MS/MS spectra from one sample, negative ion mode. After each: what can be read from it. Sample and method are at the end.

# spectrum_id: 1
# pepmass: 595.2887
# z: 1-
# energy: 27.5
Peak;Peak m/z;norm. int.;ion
1;595.2888;100.0;C27H48O12P- (precursor)
2;78.9578;75.3;
3;279.2328;72.1;C18H31O2-
4;152.9949;62.8;
5;241.0115;33.5;
6;96.9684;15.4;
7;315.0485;11.7;C9H16O10P-
8;280.2363;7.0;
9;415.2252;6.7;
10;223.0013;2.3;
11;70.0168;1.6;
$$$$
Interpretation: Lipid: LPI 18:2 (C27H49O12P, [M-H]-).

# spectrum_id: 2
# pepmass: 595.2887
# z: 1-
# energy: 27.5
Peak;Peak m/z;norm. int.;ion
1;152.9949;100.0;
2;78.9578;71.6;
3;595.2892;66.8;C27H48O12P- (precursor)
4;279.2329;58.1;C18H31O2-
5;241.0116;24.4;C6H10O8P-
6;96.9684;12.4;
7;315.0480;11.9;
8;223.0007;7.6;
9;433.2346;6.4;
10;280.2365;5.6;
11;171.0062;2.7;
$$$$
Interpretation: Level 3: LPI 18:2 | C27H49O12P | [M-H]-.

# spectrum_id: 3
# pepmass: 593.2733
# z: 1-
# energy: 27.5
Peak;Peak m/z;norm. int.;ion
1;152.9950;100.0;
2;78.9578;64.3;
3;593.2730;41.3;C27H46O12P- (precursor)
4;277.2173;26.0;C18H29O2-
5;241.0118;17.2;C6H10O8P-
6;431.2194;17.2;
7;96.9684;10.5;
8;315.0489;5.2;C9H16O10P-
9;171.0049;4.5;
10;413.2114;3.5;
11;150.9792;2.5;
12;278.2206;2.5;
$$$$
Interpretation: Lipid: LPI 18:3 (C27H47O12P, [M-H]-). The chain is known only by its carbons and double bonds.

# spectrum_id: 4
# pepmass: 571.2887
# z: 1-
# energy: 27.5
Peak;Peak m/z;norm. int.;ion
1;78.9578;100.0;
2;255.2328;94.7;C16H31O2-
3;152.9949;93.1;
4;571.2889;92.6;C25H48O12P- (precursor)
5;241.0116;40.0;C6H10O8P-
6;96.9684;22.7;
7;315.0489;11.8;C9H16O10P-
8;256.2357;7.8;
9;391.2260;6.6;C19H36O6P-
10;409.2373;4.5;C19H38O7P-
11;223.0011;2.3;
12;150.9791;2.0;
$$$$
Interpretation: Level 3: LPI 16:0 | C25H49O12P | [M-H]-.

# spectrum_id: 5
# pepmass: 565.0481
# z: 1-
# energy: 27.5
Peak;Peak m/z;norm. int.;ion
1;78.9578;100.0;
2;323.0286;65.0;C9H12N2O9P-
3;96.9684;40.8;
4;158.9245;16.9;
5;565.0451;15.2;C15H23N2O17P2- (precursor)
6;111.0190;7.1;
7;241.0120;6.6;C6H10O8P-
8;69.9798;6.3;
9;384.9832;5.3;C10H10O14P-
10;324.0317;4.5;
11;211.0007;4.2;
12;272.9571;4.1;
13;150.9797;3.7;C3H4O5P-
14;138.9792;3.5;
15;320.9790;3.4;C6H11O11P2-
16;402.9946;2.8;
17;306.0772;2.4;
18;128.0336;2.1;
19;176.9351;2.1;
20;485.6689;2.1;
$$$$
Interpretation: Neutral formula C15H24N2O17P2 ([M-H]-); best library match Uridine diphosphate glucose, SMILES OC1C(COP(=O)(O)OP(=O)(O)OC2OC(CO)C(O)C(O)C2O)OC(n2ccc(=O)[nH]c2=O)C1O. Isomers are not excluded. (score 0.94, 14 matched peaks).

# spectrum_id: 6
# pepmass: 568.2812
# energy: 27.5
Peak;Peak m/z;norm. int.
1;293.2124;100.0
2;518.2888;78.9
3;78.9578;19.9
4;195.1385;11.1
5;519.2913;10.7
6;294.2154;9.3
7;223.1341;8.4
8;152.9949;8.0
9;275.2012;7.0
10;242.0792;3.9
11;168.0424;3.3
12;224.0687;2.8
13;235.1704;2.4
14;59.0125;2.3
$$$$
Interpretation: No annotation.

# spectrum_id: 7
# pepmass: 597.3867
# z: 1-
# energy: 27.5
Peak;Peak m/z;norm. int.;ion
1;597.3869;100.0;C30H53N4O8- (precursor)
2;83.0489;41.5;
3;243.1711;22.7;
4;469.3390;14.8;
5;81.0333;13.3;C3H3N3-•
6;85.0282;13.1;
7;225.1603;9.3;
8;353.2081;7.9;C18H29N2O5-
9;191.0190;7.5;C4H5N3O6-•
10;199.1808;7.1;
11;209.0298;6.9;
12;100.0756;5.9;
13;199.1333;5.4;
14;579.3757;3.1;
15;451.3289;2.4;
16;71.0125;2.3;
17;397.1339;2.3;
18;470.3429;2.2;
19;96.9588;2.1;
20;59.0126;1.9;
21;57.0332;1.8;
22;244.1747;1.8;
23;89.0231;1.5;
24;147.0292;1.5;
25;129.0183;1.3;
26;111.0074;1.2;
27;126.0552;1.2;
28;269.1506;1.2;
$$$$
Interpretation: C30H53N4O8-; most likely C30H54N4O8 as [M-H]-. No structure assigned. Class: Fatty Acyls.
Structure candidates for C30H54N4O8 [M-H]-, most likely first: 0.16 O=C(O)CCCCC(=O)NCCCCCCNC(=O)CCCCC(=O)NCCCCCCNC(=O)CCCCC(=O)O (in silico) | 0.07 O=C(O)CCCCCNC(=O)CCCCCNC(=O)CCCCCNC(=O)CCCCCNC(=O)CCCCC(=O)O | 0.77 not listed

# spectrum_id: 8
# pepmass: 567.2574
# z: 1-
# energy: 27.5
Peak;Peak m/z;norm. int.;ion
1;152.9949;100.0;
2;567.2574;78.9;C25H44O12P- (precursor)
3;78.9578;70.1;
4;251.2014;63.5;C16H27O2-
5;241.0117;25.4;C6H10O8P-
6;315.0490;17.3;C9H16O10P-
7;96.9684;10.7;
8;223.0008;9.9;
9;252.2045;4.6;
10;171.0056;2.9;
11;59.0125;2.8;
12;96.9589;2.2;
$$$$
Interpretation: lysophosphatidylinositol; LPI 16:2; C25H45O12P; [M-H]-.

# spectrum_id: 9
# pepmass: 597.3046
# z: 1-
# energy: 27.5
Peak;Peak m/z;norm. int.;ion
1;152.9949;100.0;
2;597.3046;86.7;C27H50O12P- (precursor)
3;78.9578;86.5;
4;281.2486;67.4;C18H33O2-
5;241.0114;29.9;
6;96.9684;16.6;
7;435.2523;10.3;C21H40O7P-
8;315.0491;10.1;C9H16O10P-
9;282.2517;5.9;
10;417.2412;5.5;C21H38O6P-
11;223.0011;2.6;
12;171.0057;2.5;
$$$$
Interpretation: LPI 18:1, C27H51O12P, [M-H]-; lysophosphatidylinositol by its class-specific fragments.

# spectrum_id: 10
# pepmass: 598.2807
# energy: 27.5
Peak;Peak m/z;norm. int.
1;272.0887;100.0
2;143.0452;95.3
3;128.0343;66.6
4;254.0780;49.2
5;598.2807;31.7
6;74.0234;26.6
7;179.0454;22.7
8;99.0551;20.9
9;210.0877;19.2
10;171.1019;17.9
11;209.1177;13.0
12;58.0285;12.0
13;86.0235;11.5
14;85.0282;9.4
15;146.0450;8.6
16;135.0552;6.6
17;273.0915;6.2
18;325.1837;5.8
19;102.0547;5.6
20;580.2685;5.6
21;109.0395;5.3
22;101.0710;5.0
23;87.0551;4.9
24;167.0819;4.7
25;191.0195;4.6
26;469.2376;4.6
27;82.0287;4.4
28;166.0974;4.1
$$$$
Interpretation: Not annotated.

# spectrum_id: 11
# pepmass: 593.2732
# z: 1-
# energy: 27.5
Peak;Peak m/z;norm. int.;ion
1;152.9950;100.0;
2;78.9578;84.5;
3;593.2732;76.1;C27H46O12P- (precursor)
4;277.2171;38.5;C18H29O2-
5;241.0116;21.9;C6H10O8P-
6;96.9683;14.6;
7;431.2203;14.5;C21H36O7P-
8;315.0484;8.6;
9;413.2094;5.7;
10;278.2210;2.9;
11;171.0063;2.5;
12;222.9996;2.1;
$$$$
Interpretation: Level 3: LPI 18:3 | C27H47O12P | [M-H]-.

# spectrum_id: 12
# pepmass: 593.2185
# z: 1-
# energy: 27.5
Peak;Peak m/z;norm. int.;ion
1;545.1968;100.0;C29H22FN10O-
2;533.1973;69.5;C28H22FN10O-
3;557.1968;41.4;C30H22FN10O-
4;497.1755;34.1;C27H22FN6O3-
5;527.1861;28.0;C29H20FN10-
6;485.1756;27.8;
7;515.1860;23.7;
8;546.2020;16.6;
9;509.1762;13.2;C28H22FN6O3-
10;479.1657;12.3;C27H20FN6O2-
11;121.0285;12.2;C5H3N3O-•
12;143.0492;11.4;
13;575.2073;11.3;C30H24FN10O2-
14;563.2096;10.6;C29H24FN10O2-
15;491.1649;10.0;C28H20FN6O2-
16;534.2043;10.0;C28H23FN10O-•
17;467.1660;7.9;C26H20FN6O2-
18;558.2007;7.4;
19;247.0757;7.1;C10H8FN6O-
20;528.1885;6.9;
21;498.1788;6.0;
22;131.0494;5.8;
23;130.0418;5.6;
24;119.0495;5.5;
25;353.1187;5.5;
26;503.1827;5.3;
27;473.1750;4.5;
28;486.1786;4.4;
$$$$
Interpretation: Level 4: C30H26FN10O3-.

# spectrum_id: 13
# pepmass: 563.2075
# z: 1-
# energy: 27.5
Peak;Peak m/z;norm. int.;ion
1;135.0442;100.0;
2;134.0364;26.8;C6H4N3O-
3;427.1549;7.2;
4;397.1451;6.1;C19H18FN6O3-
5;160.0521;4.6;C8H6N3O-
6;121.0285;4.3;
7;107.0491;3.6;
8;136.0477;3.1;
9;533.1984;3.1;
10;545.1988;3.1;
11;515.1889;2.6;
12;563.2094;2.3;C26H25F2N10O3- (precursor)
$$$$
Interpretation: Formula C26H26F2N10O3 ([M-H]-), rings plus double bonds: 18. No structure assigned.

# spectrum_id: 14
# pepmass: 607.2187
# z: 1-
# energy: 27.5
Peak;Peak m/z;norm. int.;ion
1;427.1550;100.0;C27H23O5-
2;121.0285;80.6;
3;445.1658;72.3;C27H25O6-
4;367.1338;24.9;
5;415.1552;21.3;C26H23O5-
6;251.0712;17.8;C16H11O3-
7;428.1588;13.6;
8;446.1698;9.9;
9;397.1447;6.0;C26H21O4-
10;355.1342;5.9;C24H19O3-
11;59.0125;5.3;
12;349.1236;5.3;C25H17O2-
13;233.0605;4.9;C16H9O2-
14;71.0126;4.2;
15;249.0916;3.6;
16;269.0809;3.6;
17;93.0333;3.2;
18;366.1251;3.0;
19;379.1336;2.9;
20;237.0918;2.5;
21;368.1377;2.5;
22;122.0318;2.2;
23;147.0444;2.2;
24;69.0331;2.1;
25;78.9577;2.1;
26;145.0649;2.1;
$$$$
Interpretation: C33H35O11-; most likely C33H36O11 as [M-H]-. No structure assigned.

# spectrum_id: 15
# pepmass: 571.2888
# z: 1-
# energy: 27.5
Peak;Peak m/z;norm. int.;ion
1;152.9949;100.0;
2;78.9578;72.5;
3;409.2359;35.3;C19H38O7P-
4;571.2890;18.7;C25H48O12P- (precursor)
5;255.2327;14.5;C16H31O2-
6;96.9684;7.9;
7;241.0121;3.3;
8;410.2403;3.1;
9;171.0057;2.2;
$$$$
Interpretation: LPI 16:0, C25H49O12P, [M-H]-; lysophosphatidylinositol by its class-specific fragments. The spectrum gives chain length, not branching or attachment site.

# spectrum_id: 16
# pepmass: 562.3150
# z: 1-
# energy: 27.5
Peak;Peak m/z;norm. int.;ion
1;365.2696;100.0;C22H37O4-
2;263.2016;56.8;C17H27O2-
3;199.1335;27.5;C11H19O3-
4;562.3156;21.4;C27H49NO9P- (precursor)
5;78.9578;18.5;
6;59.0125;15.3;
7;488.2780;13.3;
8;366.2735;9.4;
9;347.2593;9.2;C22H35O3-
10;214.0473;4.2;
11;70.0057;4.0;
12;140.0110;3.2;
13;152.9950;3.0;
14;196.0377;3.0;
15;264.2055;2.9;
16;489.2813;2.1;
$$$$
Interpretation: The ion is C27H49NO9P-. Class: Glycerophospholipids.

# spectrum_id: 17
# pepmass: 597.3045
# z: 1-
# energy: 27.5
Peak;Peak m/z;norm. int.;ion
1;152.9949;100.0;
2;597.3043;96.7;C27H50O12P- (precursor)
3;78.9578;87.8;
4;281.2485;67.2;C18H33O2-
5;241.0114;24.7;
6;96.9684;16.1;
7;315.0490;15.9;C9H16O10P-
8;223.0011;9.4;C6H8O7P-
9;282.2512;5.1;
10;435.2523;3.7;
11;171.0055;3.2;
12;96.9590;2.4;
13;417.2437;2.0;
$$$$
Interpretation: [M-H]- of LPI 18:1, C27H51O12P (rule-based lipid annotation).

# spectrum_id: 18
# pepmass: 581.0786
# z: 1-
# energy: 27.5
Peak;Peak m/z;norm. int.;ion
1;315.0145;100.0;
2;537.0883;39.1;C23H21O15-
3;85.0282;34.7;
4;287.0196;33.2;
5;178.9980;27.5;
6;332.0171;25.6;
7;151.0027;23.1;
8;271.0248;18.8;
9;191.0190;14.7;
10;333.0236;13.2;
11;243.0289;12.5;
12;316.0185;10.5;
13;139.0026;10.3;
14;187.0397;10.2;C11H7O3-
15;111.0077;9.8;
16;169.0133;9.5;
17;231.0297;8.9;C12H7O5-
18;154.9978;8.7;
19;123.0077;8.0;
20;288.0265;8.0;
21;107.0128;7.8;
22;203.0348;7.6;C11H7O4-
23;215.0347;7.6;C12H7O4-
24;109.0283;7.3;
25;233.0455;7.2;C12H9O5-
26;125.0236;6.6;
27;289.0345;6.6;
28;65.0018;6.3;
$$$$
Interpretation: C24H21O17-; most likely C24H22O17 as [M-H]-. No structure assigned.

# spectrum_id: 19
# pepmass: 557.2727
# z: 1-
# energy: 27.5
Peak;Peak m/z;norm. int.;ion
1;557.2733;100.0;C24H46O12P- (precursor)
2;78.9578;79.8;
3;241.2170;78.1;C15H29O2-
4;152.9949;72.0;
5;241.0116;37.6;C6H10O8P-
6;96.9684;15.7;
7;315.0490;11.4;C9H16O10P-
8;377.2094;8.3;
9;242.2204;5.1;
10;279.2327;3.6;
11;167.0101;2.4;
12;223.0012;1.6;
$$$$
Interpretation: Lipid: LPI 15:0 (C24H47O12P, [M-H]-).

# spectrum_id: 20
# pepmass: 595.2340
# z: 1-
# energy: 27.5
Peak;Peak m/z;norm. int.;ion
1;577.2251;100.0;C36H33O7-
2;565.2245;84.0;C35H33O7-
3;547.2128;53.5;C35H31O6-
4;78.9577;33.5;
5;595.2308;28.7;C36H35O8- (precursor)
6;566.2247;22.1;
7;354.1262;21.7;C24H18O3-•
8;535.2106;20.4;
9;517.2050;20.2;C34H29O5-
10;429.1703;20.0;
11;578.2293;18.6;
12;355.1336;15.0;
13;121.0285;14.7;
14;152.9951;14.5;
15;342.1246;13.8;
16;135.0443;13.5;
17;85.0285;13.3;
18;399.1614;13.3;C26H23O4-
19;534.2862;13.1;
20;147.0443;12.6;
21;505.2025;12.3;C33H29O5-
22;93.0335;12.0;
23;353.1171;11.8;
24;559.2061;11.4;
25;535.2881;11.1;
26;417.1685;10.5;
27;447.1792;10.4;
28;145.0653;10.0;
$$$$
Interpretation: The ion is C36H35O8-.

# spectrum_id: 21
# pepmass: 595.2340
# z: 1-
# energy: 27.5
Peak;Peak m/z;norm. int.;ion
1;577.2251;100.0;C36H33O7-
2;565.2245;84.0;C35H33O7-
3;547.2128;53.5;C35H31O6-
4;78.9577;33.5;
5;595.2308;28.7;C36H35O8- (precursor)
6;566.2247;22.1;
7;354.1262;21.7;C24H18O3-•
8;535.2106;20.4;
9;517.2050;20.2;C34H29O5-
10;429.1703;20.0;
11;578.2293;18.6;
12;355.1336;15.0;
13;121.0285;14.7;
14;152.9951;14.5;
15;342.1246;13.8;
16;135.0443;13.5;
17;85.0285;13.3;
18;399.1614;13.3;C26H23O4-
19;534.2862;13.1;
20;147.0443;12.6;
21;505.2025;12.3;C33H29O5-
22;93.0335;12.0;
23;353.1171;11.8;
24;559.2061;11.4;
25;535.2881;11.1;
26;417.1685;10.5;
27;447.1792;10.4;
28;145.0653;10.0;
$$$$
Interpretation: The ion is C36H35O8-.

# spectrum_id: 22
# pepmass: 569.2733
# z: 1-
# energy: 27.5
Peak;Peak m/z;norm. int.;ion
1;152.9949;100.0;
2;569.2731;77.2;C25H46O12P- (precursor)
3;253.2171;68.1;C16H29O2-
4;78.9578;60.8;
5;241.0114;23.8;
6;315.0485;14.9;
7;96.9684;11.3;
8;223.0011;10.6;C6H8O7P-
9;59.0125;5.8;
10;254.2208;4.6;
11;171.0059;2.5;
$$$$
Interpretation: Lipid: LPI 16:1 (C25H47O12P, [M-H]-).

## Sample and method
Source given for the study: Cucurbita moschata
MS platform: Q Exactive
Project: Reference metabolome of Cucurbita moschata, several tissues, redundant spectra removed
